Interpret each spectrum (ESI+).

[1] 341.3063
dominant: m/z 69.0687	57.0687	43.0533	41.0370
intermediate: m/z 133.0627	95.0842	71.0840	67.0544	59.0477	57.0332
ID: Ion formula C21H41O3+; adduct and structure open. Retention time: 9.2 min.
Peaks: 95.0842 C7H11+ | 69.0687 C5H9+ | 67.0544 C5H7+ | 57.0687 C4H9+ | 57.0332 C3H5O+ | 43.0533 C3H7+

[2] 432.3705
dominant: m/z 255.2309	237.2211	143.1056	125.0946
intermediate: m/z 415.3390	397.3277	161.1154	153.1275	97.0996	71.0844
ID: Likely formula C24H46O5 ([M+NH4]+, ion C24H50NO5+). Retention time: 9.2 min.
Peaks: 415.3390 C24H47O5+ (loss of NH3) | 397.3277 C24H45O4+ (loss of H2O + NH3) | 255.2309 C16H31O2+ | 237.2211 C16H29O+ | 161.1154 C8H17O3+ | 143.1056 C8H15O2+ | 125.0946 C8H13O+ | 97.0996 C7H13+ | 71.0844 C5H11+

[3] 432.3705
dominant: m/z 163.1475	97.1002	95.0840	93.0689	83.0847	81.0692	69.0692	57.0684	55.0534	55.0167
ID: Likely formula C24H46O5 ([M+NH4]+, ion C24H50NO5+). Retention time: 9.2 min.
Peaks: 163.1475 C12H19+ | 97.1002 C7H13+ | 95.0840 C7H11+ | 93.0689 C7H9+ | 83.0847 C6H11+ | 81.0692 C6H9+ | 69.0692 C5H9+ | 55.0534 C4H7+ | 55.0167 C3H3O+

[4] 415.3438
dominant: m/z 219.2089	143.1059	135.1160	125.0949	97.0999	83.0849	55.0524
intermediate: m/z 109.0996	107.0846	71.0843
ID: Likely formula C24H46O5 ([M+H]+, ion C24H47O5+). Class: Fatty Acyls. Retention time: 9.3 min.
Peaks: 219.2089 C16H27+ | 143.1059 C8H15O2+ | 135.1160 C10H15+ | 125.0949 C8H13O+ | 109.0996 C8H13+ | 107.0846 C8H11+ | 97.0999 C7H13+ | 83.0849 C6H11+ | 71.0843 C5H11+

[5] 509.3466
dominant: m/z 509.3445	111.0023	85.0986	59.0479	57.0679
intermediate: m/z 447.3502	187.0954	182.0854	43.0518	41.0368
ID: No annotation. Retention time: 9.4 min.

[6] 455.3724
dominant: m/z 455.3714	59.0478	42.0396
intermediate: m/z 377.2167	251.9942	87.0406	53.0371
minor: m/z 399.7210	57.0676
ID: Unassigned. Retention time: 9.5 min.

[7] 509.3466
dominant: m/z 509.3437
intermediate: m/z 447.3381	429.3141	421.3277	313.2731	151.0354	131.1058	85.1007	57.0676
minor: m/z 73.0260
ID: Unassigned. Retention time: 9.5 min.

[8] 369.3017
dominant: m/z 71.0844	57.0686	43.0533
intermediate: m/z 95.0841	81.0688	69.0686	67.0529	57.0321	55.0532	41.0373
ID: Ion formula C22H41O4+; adduct and structure open. Retention time: 9.6 min.
Peaks: 95.0841 C7H11+ | 81.0688 C6H9+ | 71.0844 C5H11+ | 69.0686 C5H9+ | 67.0529 C5H7+ | 57.0686 C4H9+ | 55.0532 C4H7+ | 43.0533 C3H7+ | 41.0373 C3H5+

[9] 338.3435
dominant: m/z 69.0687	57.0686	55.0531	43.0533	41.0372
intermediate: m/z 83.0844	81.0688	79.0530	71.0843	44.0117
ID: Ion formula C22H44NO+; adduct and structure open. Retention time: 9.6 min.
Peaks: 83.0844 C6H11+ | 81.0688 C6H9+ | 79.0530 C6H7+ | 71.0843 C5H11+ | 69.0687 C5H9+ | 57.0686 C4H9+ | 55.0531 C4H7+ | 43.0533 C3H7+

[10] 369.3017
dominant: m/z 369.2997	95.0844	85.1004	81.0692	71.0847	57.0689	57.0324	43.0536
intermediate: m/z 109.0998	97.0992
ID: Ion formula C22H41O4+; adduct and structure open. Retention time: 9.6 min.
Peaks: 369.2997 C22H41O4+ (precursor) | 109.0998 C8H13+ | 95.0844 C7H11+ | 85.1004 C6H13+ | 81.0692 C6H9+ | 71.0847 C5H11+ | 57.0689 C4H9+ | 57.0324 C3H5O+ | 43.0536 C3H7+
Ranked candidates for C22H40O4 [M+H]+: [(3S)-2-oxooxolan-3-yl] octadecanoate, CCCCCCCCCCCCCCCCCC(=O)OC1CCOC1=O 0.10 | none of these 0.90

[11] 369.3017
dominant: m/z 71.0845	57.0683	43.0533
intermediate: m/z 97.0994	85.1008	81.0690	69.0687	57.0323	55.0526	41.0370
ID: Ion formula C22H41O4+; adduct and structure open. Retention time: 9.6 min.
Peaks: 85.1008 C6H13+ | 81.0690 C6H9+ | 71.0845 C5H11+ | 69.0687 C5H9+ | 57.0323 C3H5O+ | 43.0533 C3H7+

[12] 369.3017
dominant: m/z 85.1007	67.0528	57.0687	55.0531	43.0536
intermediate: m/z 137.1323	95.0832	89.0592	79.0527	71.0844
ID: Ion formula C22H41O4+; adduct and structure open. Retention time: 9.6 min.
Peaks: 137.1323 C10H17+ | 85.1007 C6H13+ | 71.0844 C5H11+ | 57.0687 C4H9+ | 55.0531 C4H7+ | 43.0536 C3H7+

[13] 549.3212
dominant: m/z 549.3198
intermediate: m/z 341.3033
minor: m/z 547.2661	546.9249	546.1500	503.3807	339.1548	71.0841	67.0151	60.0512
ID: No confident match or formula. Retention time: 9.7 min.

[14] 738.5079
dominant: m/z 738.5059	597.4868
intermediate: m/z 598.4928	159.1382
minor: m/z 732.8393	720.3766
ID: Fragments are those of a phosphatidylethanolamine. Mass fits PE 36:5, C41H72NO8P, as [M+H]+. Retention time: 9.8 min.
Peaks: 738.5059 C41H73NO8P+ (precursor) | 597.4868 C39H65O4+

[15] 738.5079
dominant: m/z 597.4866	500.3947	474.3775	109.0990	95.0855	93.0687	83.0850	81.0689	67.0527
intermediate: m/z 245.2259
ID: PE 36:5, C41H72NO8P, [M+H]+; phosphatidylethanolamine by its class-specific fragments. Retention time: 9.8 min.
Peaks: 597.4866 C39H65O4+ | 245.2259 C18H29+ | 95.0855 C7H11+ | 93.0687 C7H9+ | 83.0850 C6H11+ | 81.0689 C6H9+

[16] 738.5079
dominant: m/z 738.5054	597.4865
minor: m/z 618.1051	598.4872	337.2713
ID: Fragments are those of a phosphatidylethanolamine. Mass fits PE 36:5, C41H72NO8P, as [M+H]+. Retention time: 9.9 min.
Peaks: 738.5054 C41H73NO8P+ (precursor) | 597.4865 C39H65O4+ | 337.2713 C21H37O3+

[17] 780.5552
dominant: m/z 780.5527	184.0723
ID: Level 3: PC 36:5 | C44H78NO8P | [M+H]+. Retention time: 9.9 min.
Peaks: 780.5527 C44H79NO8P+ (precursor) | 184.0723 C5H15NO4P+

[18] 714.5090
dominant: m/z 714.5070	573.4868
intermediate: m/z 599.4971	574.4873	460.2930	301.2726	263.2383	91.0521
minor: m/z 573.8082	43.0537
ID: [M+H]+ of PE 34:3, C39H72NO8P (rule-based lipid annotation). Retention time: 10.0 min.
Peaks: 714.5070 C39H73NO8P+ (precursor) | 573.4868 C37H65O4+ | 301.2726 C18H37O3+ | 43.0537 C3H7+

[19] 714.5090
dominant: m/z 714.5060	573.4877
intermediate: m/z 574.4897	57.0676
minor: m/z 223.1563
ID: Level 3: PE 34:3 | C39H72NO8P | [M+H]+. Retention time: 10.0 min.

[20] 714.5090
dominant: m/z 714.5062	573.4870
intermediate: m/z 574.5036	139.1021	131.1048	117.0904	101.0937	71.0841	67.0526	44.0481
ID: [M+H]+ of PE 34:3, C39H72NO8P (rule-based lipid annotation). Sum composition; the individual chains are not resolved. Retention time: 10.0 min.
Peaks: 714.5062 C39H73NO8P+ (precursor) | 573.4870 C37H65O4+ | 117.0904 C6H13O2+ | 71.0841 C5H11+

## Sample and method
Sample origin: Aspergillus christenseniae
Acquired on: 6545 Q-TOF LC/MS
Setting: agar plate screening
Strain: IBT 22043
Medium: malt extract autolysate agar
Title: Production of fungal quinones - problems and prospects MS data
